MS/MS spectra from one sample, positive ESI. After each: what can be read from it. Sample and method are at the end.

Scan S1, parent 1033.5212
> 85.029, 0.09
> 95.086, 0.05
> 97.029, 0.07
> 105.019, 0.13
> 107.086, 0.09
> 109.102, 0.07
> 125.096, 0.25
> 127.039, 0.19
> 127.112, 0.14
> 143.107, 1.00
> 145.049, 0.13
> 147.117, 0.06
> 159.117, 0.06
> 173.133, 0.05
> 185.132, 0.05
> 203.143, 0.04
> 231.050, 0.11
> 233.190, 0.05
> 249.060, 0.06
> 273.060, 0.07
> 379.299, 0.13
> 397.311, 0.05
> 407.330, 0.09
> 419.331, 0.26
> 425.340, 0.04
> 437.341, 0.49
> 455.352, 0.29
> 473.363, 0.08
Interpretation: Ion formula C50H81O22+; adduct and structure open. Class: Steroids and steroid derivatives. tR 5.9 min.

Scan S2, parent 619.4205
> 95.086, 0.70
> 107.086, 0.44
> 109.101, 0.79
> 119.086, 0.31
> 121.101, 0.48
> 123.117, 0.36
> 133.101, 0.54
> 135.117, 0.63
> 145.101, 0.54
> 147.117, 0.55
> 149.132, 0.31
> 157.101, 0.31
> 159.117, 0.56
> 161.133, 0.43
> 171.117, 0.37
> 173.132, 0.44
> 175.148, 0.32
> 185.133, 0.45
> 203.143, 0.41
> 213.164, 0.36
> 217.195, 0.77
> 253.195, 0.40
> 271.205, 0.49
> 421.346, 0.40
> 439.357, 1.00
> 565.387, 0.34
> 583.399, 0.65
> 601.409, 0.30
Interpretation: Ion formula C36H59O8+; adduct and structure open. tR 5.9 min.

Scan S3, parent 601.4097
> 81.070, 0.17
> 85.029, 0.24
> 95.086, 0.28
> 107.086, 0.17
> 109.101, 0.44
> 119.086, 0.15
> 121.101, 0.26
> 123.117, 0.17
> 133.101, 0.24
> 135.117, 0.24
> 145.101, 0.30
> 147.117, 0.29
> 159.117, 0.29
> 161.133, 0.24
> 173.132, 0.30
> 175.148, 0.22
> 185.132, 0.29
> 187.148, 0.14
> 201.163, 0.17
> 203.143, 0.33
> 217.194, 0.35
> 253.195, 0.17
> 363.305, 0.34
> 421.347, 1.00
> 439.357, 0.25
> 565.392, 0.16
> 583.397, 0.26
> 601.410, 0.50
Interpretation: Ion formula C36H57O7+; adduct and structure open. tR 5.9 min.

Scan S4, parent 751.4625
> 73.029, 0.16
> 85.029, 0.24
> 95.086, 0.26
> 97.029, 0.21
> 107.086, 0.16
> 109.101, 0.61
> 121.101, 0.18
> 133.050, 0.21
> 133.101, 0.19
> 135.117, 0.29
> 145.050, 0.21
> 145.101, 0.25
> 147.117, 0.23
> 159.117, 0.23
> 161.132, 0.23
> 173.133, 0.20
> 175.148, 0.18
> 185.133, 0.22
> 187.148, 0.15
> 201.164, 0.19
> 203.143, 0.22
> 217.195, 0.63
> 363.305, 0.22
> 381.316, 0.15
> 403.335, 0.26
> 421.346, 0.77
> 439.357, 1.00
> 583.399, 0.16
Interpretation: Ion formula C41H67O12+; adduct and structure open. tR 5.9 min.

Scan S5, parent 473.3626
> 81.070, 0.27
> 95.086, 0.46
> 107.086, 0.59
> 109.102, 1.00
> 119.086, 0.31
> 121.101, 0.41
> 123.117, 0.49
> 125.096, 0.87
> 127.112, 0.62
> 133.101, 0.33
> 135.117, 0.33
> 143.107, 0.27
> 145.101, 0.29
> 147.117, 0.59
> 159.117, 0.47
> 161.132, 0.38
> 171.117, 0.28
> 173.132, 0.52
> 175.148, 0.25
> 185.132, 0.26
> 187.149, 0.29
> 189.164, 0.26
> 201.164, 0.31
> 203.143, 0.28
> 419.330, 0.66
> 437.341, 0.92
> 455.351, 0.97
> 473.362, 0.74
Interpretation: Ion formula C30H49O4+; adduct and structure open. tR 5.9 min.

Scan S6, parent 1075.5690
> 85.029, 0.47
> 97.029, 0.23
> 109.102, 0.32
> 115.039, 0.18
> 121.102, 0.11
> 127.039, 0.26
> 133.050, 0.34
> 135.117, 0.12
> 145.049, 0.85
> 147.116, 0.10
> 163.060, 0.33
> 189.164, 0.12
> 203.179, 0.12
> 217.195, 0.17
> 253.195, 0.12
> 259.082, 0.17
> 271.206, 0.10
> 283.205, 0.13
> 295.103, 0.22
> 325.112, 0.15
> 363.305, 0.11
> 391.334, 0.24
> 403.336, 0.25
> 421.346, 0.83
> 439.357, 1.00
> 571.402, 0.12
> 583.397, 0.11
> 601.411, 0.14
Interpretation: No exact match. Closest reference: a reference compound, CC1(C)CCC2(COC3OC(CO)C(O)C(O)C3O)C(O)CC3(C)C(=CCC4C5(C)CCC(OC6OC(COC7OC(COC8OCC(O)C(O)C8O)C(O)C(O)C7O)C(O)C(O)C6O)C(C)(C)C5CCC43C)C2C1 ([M+H]+ 1077.5840), shifted by -2.0157 (-H2). (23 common, 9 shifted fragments) Ion C53H87O22+, neutral C53H86O22. The link is tentative. tR 5.9 min.

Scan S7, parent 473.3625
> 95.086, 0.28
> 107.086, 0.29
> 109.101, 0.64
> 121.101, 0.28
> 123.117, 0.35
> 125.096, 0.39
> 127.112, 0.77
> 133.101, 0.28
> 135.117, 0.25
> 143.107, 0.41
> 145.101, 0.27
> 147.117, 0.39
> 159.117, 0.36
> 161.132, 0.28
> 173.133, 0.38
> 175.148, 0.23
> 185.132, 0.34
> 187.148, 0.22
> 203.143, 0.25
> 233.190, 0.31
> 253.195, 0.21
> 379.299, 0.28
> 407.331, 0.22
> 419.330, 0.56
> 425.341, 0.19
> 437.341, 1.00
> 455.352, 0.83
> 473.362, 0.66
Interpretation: Ion formula C30H49O4+; adduct and structure open. tR 5.9 min.

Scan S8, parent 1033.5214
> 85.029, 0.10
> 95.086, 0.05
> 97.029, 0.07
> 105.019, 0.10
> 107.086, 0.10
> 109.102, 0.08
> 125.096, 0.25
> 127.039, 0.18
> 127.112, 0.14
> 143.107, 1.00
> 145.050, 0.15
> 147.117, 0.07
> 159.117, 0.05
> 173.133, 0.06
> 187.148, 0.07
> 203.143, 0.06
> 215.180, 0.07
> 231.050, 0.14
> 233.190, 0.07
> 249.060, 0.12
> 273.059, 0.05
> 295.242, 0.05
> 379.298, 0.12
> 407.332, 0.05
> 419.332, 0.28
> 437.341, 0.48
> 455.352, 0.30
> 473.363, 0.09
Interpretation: Likely formula C50H80O22 ([M+H]+, ion C50H81O22+). Class: Steroids and steroid derivatives. tR 5.9 min.

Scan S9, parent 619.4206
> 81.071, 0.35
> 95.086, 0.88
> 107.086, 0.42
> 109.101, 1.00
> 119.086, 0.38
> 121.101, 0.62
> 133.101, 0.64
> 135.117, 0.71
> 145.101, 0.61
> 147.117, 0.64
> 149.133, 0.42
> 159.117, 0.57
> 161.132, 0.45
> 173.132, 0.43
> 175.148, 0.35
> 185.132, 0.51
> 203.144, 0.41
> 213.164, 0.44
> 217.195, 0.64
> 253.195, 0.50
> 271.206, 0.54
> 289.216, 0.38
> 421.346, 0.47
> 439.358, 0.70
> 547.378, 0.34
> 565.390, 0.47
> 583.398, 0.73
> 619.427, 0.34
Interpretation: Ion formula C36H59O8+; adduct and structure open. tR 5.8 min.

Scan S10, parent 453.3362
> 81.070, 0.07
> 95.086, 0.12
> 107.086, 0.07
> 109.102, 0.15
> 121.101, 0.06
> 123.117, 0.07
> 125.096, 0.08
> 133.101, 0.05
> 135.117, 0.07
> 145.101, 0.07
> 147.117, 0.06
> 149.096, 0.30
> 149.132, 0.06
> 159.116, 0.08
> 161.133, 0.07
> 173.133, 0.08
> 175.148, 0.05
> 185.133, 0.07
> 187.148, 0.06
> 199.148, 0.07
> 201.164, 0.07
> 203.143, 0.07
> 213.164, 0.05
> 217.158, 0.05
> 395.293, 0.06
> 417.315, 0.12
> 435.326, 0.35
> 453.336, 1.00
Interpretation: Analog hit: a known compound | CC(=CCCC(CO)C1CCC2(C)C3=C(CCC12C)C1(C)CCC(=O)C(C)(C)C1CC3)C(=O)O | [M+H]+ | delta -18.0106 | -H2O. (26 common, 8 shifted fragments) Ion formula C30H45O3+. The link is tentative. tR 5.8 min.

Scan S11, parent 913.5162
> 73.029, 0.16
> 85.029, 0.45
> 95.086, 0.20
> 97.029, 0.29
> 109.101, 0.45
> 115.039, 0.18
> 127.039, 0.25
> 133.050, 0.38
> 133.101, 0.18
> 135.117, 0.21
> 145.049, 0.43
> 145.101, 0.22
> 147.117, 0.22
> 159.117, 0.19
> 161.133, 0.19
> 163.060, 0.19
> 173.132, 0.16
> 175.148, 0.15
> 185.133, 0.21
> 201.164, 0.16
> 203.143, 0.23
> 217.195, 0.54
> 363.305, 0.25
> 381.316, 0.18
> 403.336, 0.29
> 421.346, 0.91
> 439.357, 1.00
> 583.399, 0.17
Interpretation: Ion formula C47H77O17+; adduct and structure open. tR 5.9 min.

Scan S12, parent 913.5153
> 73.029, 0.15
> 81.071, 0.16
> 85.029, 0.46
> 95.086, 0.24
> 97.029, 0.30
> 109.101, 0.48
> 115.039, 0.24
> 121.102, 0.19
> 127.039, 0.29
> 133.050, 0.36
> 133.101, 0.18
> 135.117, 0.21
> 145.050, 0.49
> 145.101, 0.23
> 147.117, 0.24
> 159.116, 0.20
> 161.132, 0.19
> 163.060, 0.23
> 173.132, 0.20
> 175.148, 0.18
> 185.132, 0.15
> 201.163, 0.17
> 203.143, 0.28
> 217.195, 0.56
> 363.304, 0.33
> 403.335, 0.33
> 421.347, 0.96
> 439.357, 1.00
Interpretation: Ion formula C47H77O17+; adduct and structure open. tR 5.9 min.

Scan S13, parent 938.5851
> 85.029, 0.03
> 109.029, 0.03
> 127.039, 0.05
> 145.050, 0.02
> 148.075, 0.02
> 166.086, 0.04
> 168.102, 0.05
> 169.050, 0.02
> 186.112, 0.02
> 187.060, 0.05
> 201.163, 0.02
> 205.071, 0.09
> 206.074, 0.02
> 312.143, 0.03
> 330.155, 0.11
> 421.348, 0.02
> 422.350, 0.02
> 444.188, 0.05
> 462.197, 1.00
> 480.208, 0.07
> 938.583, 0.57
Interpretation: Not annotated. tR 5.8 min.

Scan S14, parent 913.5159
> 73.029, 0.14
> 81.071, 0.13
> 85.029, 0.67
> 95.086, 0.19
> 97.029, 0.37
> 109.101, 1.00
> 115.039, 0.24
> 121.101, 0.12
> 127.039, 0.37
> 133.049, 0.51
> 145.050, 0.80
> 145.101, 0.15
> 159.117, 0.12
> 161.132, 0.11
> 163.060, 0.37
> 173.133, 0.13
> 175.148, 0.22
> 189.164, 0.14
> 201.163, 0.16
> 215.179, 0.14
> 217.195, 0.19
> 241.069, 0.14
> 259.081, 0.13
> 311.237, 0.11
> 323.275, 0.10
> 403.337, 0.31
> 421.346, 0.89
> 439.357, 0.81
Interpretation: Ion formula C47H77O17+; adduct and structure open. tR 5.9 min.

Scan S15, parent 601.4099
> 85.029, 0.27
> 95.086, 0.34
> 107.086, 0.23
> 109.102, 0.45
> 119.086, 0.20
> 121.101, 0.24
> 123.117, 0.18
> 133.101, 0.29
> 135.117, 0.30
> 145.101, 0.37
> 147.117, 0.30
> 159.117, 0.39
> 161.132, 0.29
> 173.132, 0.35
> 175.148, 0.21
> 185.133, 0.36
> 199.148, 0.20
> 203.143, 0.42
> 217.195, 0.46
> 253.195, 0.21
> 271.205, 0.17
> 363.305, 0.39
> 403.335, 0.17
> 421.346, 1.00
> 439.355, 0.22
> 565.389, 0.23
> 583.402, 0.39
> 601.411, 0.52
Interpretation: Ion formula C36H57O7+; adduct and structure open. tR 5.8 min.

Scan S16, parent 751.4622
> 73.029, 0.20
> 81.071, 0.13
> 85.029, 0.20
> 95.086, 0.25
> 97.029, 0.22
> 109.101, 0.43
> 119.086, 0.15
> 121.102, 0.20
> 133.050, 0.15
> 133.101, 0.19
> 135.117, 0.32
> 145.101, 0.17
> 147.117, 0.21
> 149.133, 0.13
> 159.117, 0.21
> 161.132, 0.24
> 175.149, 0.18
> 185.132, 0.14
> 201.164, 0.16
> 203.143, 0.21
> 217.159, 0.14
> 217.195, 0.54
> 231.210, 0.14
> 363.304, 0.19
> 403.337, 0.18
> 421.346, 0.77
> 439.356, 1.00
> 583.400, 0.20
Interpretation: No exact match. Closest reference: Cauloside C, CC1(C)CCC2(C(=O)O)CCC3(C)C(=CCC4C5(C)CCC(OC6OCC(O)C(O)C6OC6OC(CO)C(O)C(O)C6O)C(C)(CO)C5CCC43C)C2C1 ([M+H]+ 767.4576), shifted by -15.9949 (-O). (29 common, 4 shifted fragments) Likely C41H66O12, observed as [M+H]+. Treat the relationship as a lead only. tR 5.9 min.

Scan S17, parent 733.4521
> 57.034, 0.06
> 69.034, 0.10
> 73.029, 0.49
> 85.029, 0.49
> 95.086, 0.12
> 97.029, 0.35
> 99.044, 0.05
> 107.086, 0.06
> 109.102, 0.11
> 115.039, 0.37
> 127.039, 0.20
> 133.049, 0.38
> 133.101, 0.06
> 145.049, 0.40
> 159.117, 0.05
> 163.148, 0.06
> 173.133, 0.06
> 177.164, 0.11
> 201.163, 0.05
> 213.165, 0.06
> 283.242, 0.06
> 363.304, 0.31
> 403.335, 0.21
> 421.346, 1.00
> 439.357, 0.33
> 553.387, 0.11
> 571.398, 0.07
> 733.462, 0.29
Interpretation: Ion formula C41H65O11+; adduct and structure open. tR 5.8 min.

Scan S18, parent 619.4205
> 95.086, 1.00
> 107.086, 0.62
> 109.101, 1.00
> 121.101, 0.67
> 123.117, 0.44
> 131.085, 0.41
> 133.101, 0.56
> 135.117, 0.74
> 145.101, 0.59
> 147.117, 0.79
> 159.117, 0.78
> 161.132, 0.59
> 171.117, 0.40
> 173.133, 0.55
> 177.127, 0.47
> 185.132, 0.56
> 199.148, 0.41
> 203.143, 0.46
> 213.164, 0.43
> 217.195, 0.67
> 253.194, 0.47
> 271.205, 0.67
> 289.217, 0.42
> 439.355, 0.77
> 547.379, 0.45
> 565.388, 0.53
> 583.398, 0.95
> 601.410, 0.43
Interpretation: Ion formula C36H59O8+; adduct and structure open. tR 5.8 min.

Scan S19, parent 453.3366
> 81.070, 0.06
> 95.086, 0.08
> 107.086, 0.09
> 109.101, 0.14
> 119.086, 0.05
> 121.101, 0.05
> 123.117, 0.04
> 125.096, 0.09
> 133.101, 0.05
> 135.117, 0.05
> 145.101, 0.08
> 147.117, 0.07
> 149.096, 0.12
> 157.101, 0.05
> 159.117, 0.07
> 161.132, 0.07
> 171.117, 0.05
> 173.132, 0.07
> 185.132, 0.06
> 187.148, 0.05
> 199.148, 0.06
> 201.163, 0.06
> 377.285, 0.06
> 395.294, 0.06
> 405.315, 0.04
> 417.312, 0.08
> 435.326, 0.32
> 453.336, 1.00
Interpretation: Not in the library, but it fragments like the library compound (CC(=CCCC(CO)C1CCC2(C)C3=C(CCC12C)C1(C)CCC(=O)C(C)(C)C1CC3)C(=O)O) offset by -18.0106 = -H2O. 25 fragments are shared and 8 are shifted. That gives C30H45O3+. The formula is firmer than the structure. tR 5.9 min.

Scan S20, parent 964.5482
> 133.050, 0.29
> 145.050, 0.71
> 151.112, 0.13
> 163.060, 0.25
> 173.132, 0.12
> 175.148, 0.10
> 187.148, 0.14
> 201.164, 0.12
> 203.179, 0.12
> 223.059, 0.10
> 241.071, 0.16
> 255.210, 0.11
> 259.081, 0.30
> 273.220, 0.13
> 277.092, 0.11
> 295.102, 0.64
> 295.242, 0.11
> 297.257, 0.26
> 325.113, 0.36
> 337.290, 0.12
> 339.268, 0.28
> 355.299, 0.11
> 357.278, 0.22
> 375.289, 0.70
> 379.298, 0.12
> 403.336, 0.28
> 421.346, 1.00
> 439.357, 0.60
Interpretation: Likely formula C47H78O19 ([M+NH4]+, ion C47H82NO19+). tR 5.8 min.

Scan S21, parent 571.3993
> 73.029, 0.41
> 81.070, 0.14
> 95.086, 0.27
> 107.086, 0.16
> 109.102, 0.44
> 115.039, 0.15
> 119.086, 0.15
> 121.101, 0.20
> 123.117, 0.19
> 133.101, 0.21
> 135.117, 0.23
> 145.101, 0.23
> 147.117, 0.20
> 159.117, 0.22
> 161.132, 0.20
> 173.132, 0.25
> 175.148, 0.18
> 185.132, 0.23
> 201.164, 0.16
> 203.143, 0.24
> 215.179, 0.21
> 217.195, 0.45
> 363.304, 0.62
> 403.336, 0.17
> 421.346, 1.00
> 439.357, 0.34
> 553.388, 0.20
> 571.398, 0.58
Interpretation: Ion formula C35H55O6+; adduct and structure open. tR 5.9 min.

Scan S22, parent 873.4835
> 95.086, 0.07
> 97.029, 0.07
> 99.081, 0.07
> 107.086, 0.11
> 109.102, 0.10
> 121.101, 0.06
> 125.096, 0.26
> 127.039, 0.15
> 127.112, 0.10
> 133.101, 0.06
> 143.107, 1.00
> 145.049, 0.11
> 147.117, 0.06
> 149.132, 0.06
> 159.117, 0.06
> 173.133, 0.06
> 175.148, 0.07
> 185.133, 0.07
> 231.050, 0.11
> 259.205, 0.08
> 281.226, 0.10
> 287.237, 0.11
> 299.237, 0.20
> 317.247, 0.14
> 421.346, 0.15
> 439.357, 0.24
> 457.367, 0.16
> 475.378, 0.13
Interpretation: Likely formula C44H72O17 ([M+H]+, ion C44H73O17+). tR 5.9 min.

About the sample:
Species: Thalictrum dioicum
MS platform: Orbitrap Fusion
Material: leaf
Setting: botanical garden, adult live plants
Dataset: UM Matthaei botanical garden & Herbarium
